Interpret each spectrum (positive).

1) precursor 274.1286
55.0547 <972> "C4H7+" / 83.0493 <365> "C5H7O+" / 86.0602 <237> "C4H8NO+" / 96.0445 <537> "C5H6NO+" / 100.0758 <851> "C5H10NO+" / 101.0599 <2553> "C5H9O2+" / 110.0603 <233> "C6H8NO+" / 112.0759 <673> "C6H10NO+" / 114.0551 <564> "C5H8NO2+" / 128.0708 <502> "C6H10NO2+" /
132.0659 <626> "C5H10NO3+" / 137.0601 <217> "C8H9O2+" / 138.0554 <447> "C7H8NO2+" / 138.0917 <522> "C8H12NO+" / 142.0867 <207> "C7H12NO2+" / 150.0916 <599> "C9H12NO+" / 156.0657 <775> "C7H10NO3+" / 156.1021 <1385> "C8H14NO2+" / 166.0866 <270> "C9H12NO2+" / 168.1022 <268> "C9H14NO2+" /
174.0765 <718> "C7H12NO4+" / 184.0972 <615> "C9H14NO3+ loss of C3H6O3" / 196.0974 <1869> "C10H14NO3+ loss of C2H6O3" / 197.1004 <204> / 210.1130 <223> "C11H16NO3+ loss of CH2O2 + H2O" / 211.1080 <526> / 212.0920 <428> "C10H14NO4+ loss of C2H6O2" / 212.1287 <201> "C11H18NO3+ loss of CH2O3" / 213.1000 <543> "C10H15NO4+•" / 214.1079 <965> "C10H16NO4+ loss of C2H4O2" /
228.1231 <227> "C11H18NO4+ loss of CH2O2" / 232.1182 <931> "C10H18NO5+ loss of C2H2O" / 238.1076 <1367> "C12H16NO4+ loss of 2 H2O" / 256.1181 <3603> "C12H18NO5+ loss of H2O" / 257.1235 <478> / 274.1288 <9999> "C12H20NO6+ precursor"
ID: The ion is C12H20NO6+. Retention 1.2 min.

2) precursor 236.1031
68.0498 <85> / 81.0337 <66> / 84.0446 <324> "C4H6NO+" / 87.0442 <301> "C4H7O2+" / 100.0758 <88> / 101.0600 <87> / 109.0761 <79> / 114.0552 <704> "C5H8NO2+" / 120.0810 <255> / 132.0810 <76> /
137.1077 <77> / 142.0502 <1532> "C6H8NO3+ loss of C5H6N2" / 150.0664 <635> "C7H8N3O+ loss of C4H6O2" / 151.0695 <68> / 164.0706 <286> "C9H10NO2+ loss of C2H4N2O" / 166.0864 <305> "C9H12NO2+ loss of C2H2N2O" / 176.0458 <91> / 190.0978 <231> / 192.0659 <466> "C10H10NO3+ loss of CH4N2" / 200.0823 <238> /
218.0926 <6498> "C11H12N3O2+ loss of H2O" / 219.0963 <814> / 236.1031 <9999> "C11H14N3O3+ precursor"
ID: Likely formula C11H13N3O3 ([M+H]+, ion C11H14N3O3+). Retention 1.1 min.
Ranked candidates for C11H13N3O3 [M+H]+: 4-[(2-oxo-1,3-dihydrobenzimidazol-5-yl)amino]butanoic acid, O=C(O)CCCNc1ccc2[nH]c(=O)[nH]c2c1 (0.17); none of these (0.83)

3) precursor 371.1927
59.0496 <114> "C3H7O+" / 70.0655 <1080> "C4H8N+" / 72.0812 <91> "C4H10N+" / 84.0810 <148> "C5H10N+" / 85.0285 <126> "C4H5O2+" / 86.0602 <216> "C4H8NO+" / 86.0965 <480> "C5H12N+" / 87.0442 <116> "C4H7O2+" / 91.8910 <133> / 100.0757 <71> /
101.0597 <273> "C5H9O2+" / 103.0391 <145> "C4H7O3+" / 104.0708 <92> "C4H10NO2+" / 127.0392 <214> "C6H7O3+" / 130.0650 <72> / 138.8252 <73> / 146.0925 <78> "C5H12N3O2+" / 157.1335 <260> "C8H17N2O+" / 179.1186 <105> "C10H15N2O+" / 180.1021 <69> /
185.1288 <126> "C9H17N2O2+" / 185.1653 <142> "C10H21N2O+" / 187.1081 <1919> "C8H15N2O3+" / 188.1115 <140> / 205.7609 <84> / 207.1132 <88> "C11H15N2O2+" / 225.1236 <98> "C11H17N2O3+" / 229.0908 <71> / 246.1119 <107> "C14H16NO3+" / 268.1294 <79> "C12H18N3O4+" /
285.1550 <99> / 301.1638 <92> / 335.1709 <75> / 342.0124 <81> / 353.1827 <198> "C16H25N4O5+ loss of H2O" / 371.1928 <9999> "C16H27N4O6+ precursor"
ID: Ion C16H27N4O6+; neutral C16H26N4O6, RDBE 6; structure open. Retention 1.2 min.

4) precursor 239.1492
55.0548 <713> "C4H7+" / 59.0497 <1186> "C3H7O+" / 61.0289 <340> / 70.0655 <349> / 83.0494 <652> "C5H7O+" / 87.0441 <349> / 89.0598 <9999> "C4H9O2+" / 90.0632 <1258> / 95.0492 <267> / 96.0808 <362> /
98.0601 <535> / 99.0442 <297> / 101.0599 <3215> "C5H9O2+" / 123.0920 <928> / 124.0760 <2116> / 133.0863 <3962> "C6H13O3+" / 134.0896 <701> / 136.0761 <302> / 140.0711 <902> / 147.0655 <3186> /
151.0965 <292> / 154.0865 <284> / 177.1123 <302> / 194.0817 <318> / 195.1231 <330> / 205.0975 <406> / 222.0763 <364> / 222.1129 <262> / 222.1243 <349> / 223.0959 <279> /
223.1080 <733> / 223.1178 <328> / 223.1334 <418> / 223.1441 <2447> / 224.0917 <274> / 239.1496 <361> "C10H23O6+ precursor"
ID: Likely formula C10H22O6 ([M+H]+, ion C10H23O6+). Retention 1.1 min.
Ranked candidates for C10H22O6 [M+H]+: pentaethylene glycol, OCCOCCOCCOCCOCCO (0.43); none of these (0.57)

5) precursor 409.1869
70.0655 <122> / 86.0965 <126> / 115.9136 <119> / 118.0654 <135> / 120.0810 <265> / 144.0811 <275> / 146.0604 <1412> "C9H8NO+" / 147.0641 <196> / 148.0607 <122> / 159.0920 <194> /
175.0872 <137> / 188.0710 <9999> "C11H10NO2+" / 189.0744 <1400> / 205.0976 <3847> "C11H13N2O2+" / 206.1012 <502> / 235.1079 <641> "C12H15N2O3+" / 366.8594 <114>
ID: The ion is C22H25N4O4+. Class: Indoles and derivatives. Retention 1.1 min.
Ranked candidates for C11H12N2O2 [2M+H]+: Tryptophan, NC(Cc1c[nH]c2ccccc12)C(=O)O (0.30); none of these (0.70)

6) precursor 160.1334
55.0184 <379> "C3H3O+" / 55.0548 <1277> "C4H7+" / 57.0704 <148> "C4H9+" / 59.0496 <130> "C3H7O+" / 68.0498 <240> "C4H6N+ loss of C4H12O2" / 69.0339 <266> "C4H5O+ loss of C4H13NO" / 69.0702 <344> "C5H9+ loss of C3H9NO2" / 72.0811 <379> / 72.9374 <165> / 79.0544 <139> "C6H7+ loss of C2H11NO2" /
81.0701 <187> "C6H9+ loss of C2H9NO2" / 83.0857 <2573> "C6H11+ loss of C2H7NO2" / 84.0891 <186> / 97.1013 <4074> "C7H13+ loss of CH5NO2" / 98.1046 <323> / 107.0857 <511> "C8H11+ loss of 2 H2O + NH3" / 113.9639 <1122> / 114.0916 <198> / 124.1124 <2356> "C8H14N+ loss of 2 H2O" / 125.0964 <1908> "C8H13O+ loss of H2O + NH3" /
126.0997 <200> / 131.9746 <256> / 132.0811 <167> / 141.1107 <320> / 141.9590 <100> / 142.1230 <9999> "C8H16NO+ loss of H2O" / 143.1070 <1489> "C8H15O2+ loss of NH3" / 143.1262 <1016> / 144.1102 <160> / 160.1333 <2239> "C8H18NO2+ precursor"
ID: Level 2: Pregabalin | C8H17NO2 | [M+H]+ | CC(C)CC(CN)CC(=O)O Ambiguous: 8-aminooctanoic acid (NCCCCCCCC(=O)O) fits too. Class: Organic acids and derivatives > Carboxylic acids and derivatives. Retention 1.1 min.

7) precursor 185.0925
79.0543 <330> / 81.0701 <435> "C6H9+" / 82.0654 <284> / 84.9599 <959> / 85.0398 <1565> "C3H5N2O+" / 85.0650 <853> "C5H9O+" / 93.0700 <417> "C7H9+ loss of CH4N2O3" / 95.0857 <263> / 97.0398 <1061> "C4H5N2O+ loss of C4H8O2" / 97.0650 <468> "C6H9O+ loss of C2H4N2O2" /
107.0857 <609> / 109.0651 <906> "C7H9O+ loss of CH4N2O2" / 111.0807 <558> "C7H11O+ loss of CH2N2O2" / 114.9566 <302> / 116.9721 <262> / 117.9798 <392> / 121.0651 <1072> / 121.1013 <368> / 123.0555 <491> "C6H7N2O+ loss of C2H6O2" / 123.0807 <671> /
125.0601 <4414> "C7H9O2+ loss of CH4N2O" / 125.0965 <384> / 126.0553 <407> "C6H8NO2+ loss of C2H5NO" / 126.0633 <306> / 139.0758 <1161> / 139.0870 <4150> "C7H11N2O+ loss of CH2O2" / 140.0902 <403> / 143.9971 <270> / 149.0713 <479> "C8H9N2O+ loss of 2 H2O" / 149.0966 <403> /
151.0755 <709> / 153.0550 <381> / 167.0818 <9999> "C8H11N2O2+ loss of H2O" / 167.1067 <569> / 168.0850 <980> / 185.0927 <568> "C8H13N2O3+ precursor"
ID: Likely formula C8H12N2O3 ([M+H]+, ion C8H13N2O3+). Retention 1.1 min.
Ranked candidates for C8H12N2O3 [M+H]+: 5-(2-oxo-1H-imidazol-3-yl)pentanoic acid, O=C(O)CCCCn1cc[nH]c1=O (0.14); none of these (0.86)

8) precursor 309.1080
55.0548 <231> / 70.0656 <304> / 81.0339 <175> / 84.0810 <293> / 99.0444 <173> / 100.0760 <158> / 101.0599 <256> / 109.1013 <160> / 123.0448 <157> / 123.0808 <221> /
139.0398 <206> / 147.0445 <167> / 151.1122 <175> / 165.0549 <247> / 174.0554 <161> / 176.0714 <373> / 176.1073 <300> / 190.0865 <190> / 206.0820 <201> / 207.1133 <638> "C11H15N2O2+" /
209.1540 <788> / 210.1132 <182> / 222.0767 <164> / 227.1646 <600> / 234.0769 <431> "C12H12NO4+ loss of C2H5NO2" / 237.0872 <275> / 261.0873 <231> / 263.1028 <9999> "C13H15N2O4+ loss of CH2O2" / 264.1066 <1557> / 273.0873 <171> /
280.0818 <640> "C13H14NO6+ loss of CH3N" / 291.0991 <185> / 291.1348 <583> / 292.1184 <189> / 292.1661 <245> / 309.1089 <2123> "C14H17N2O6+ precursor"
ID: Likely formula C14H16N2O6 ([M+H]+, ion C14H17N2O6+). Retention 1.1 min.
Ranked candidates for C14H16N2O6 [M+H]+: Indicaxanthin, O=C([O-])C1=CC(=CC=[N+]2CCCC2C(=O)O)CC(C(=O)O)N1 (0.42); none of these (0.58)

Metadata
Sample origin: Homo sapiens
Instrument: Q Exactive
Study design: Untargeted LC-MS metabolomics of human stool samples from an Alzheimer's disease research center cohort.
Material: stool
Study: U19 Stanford ADRC Samples
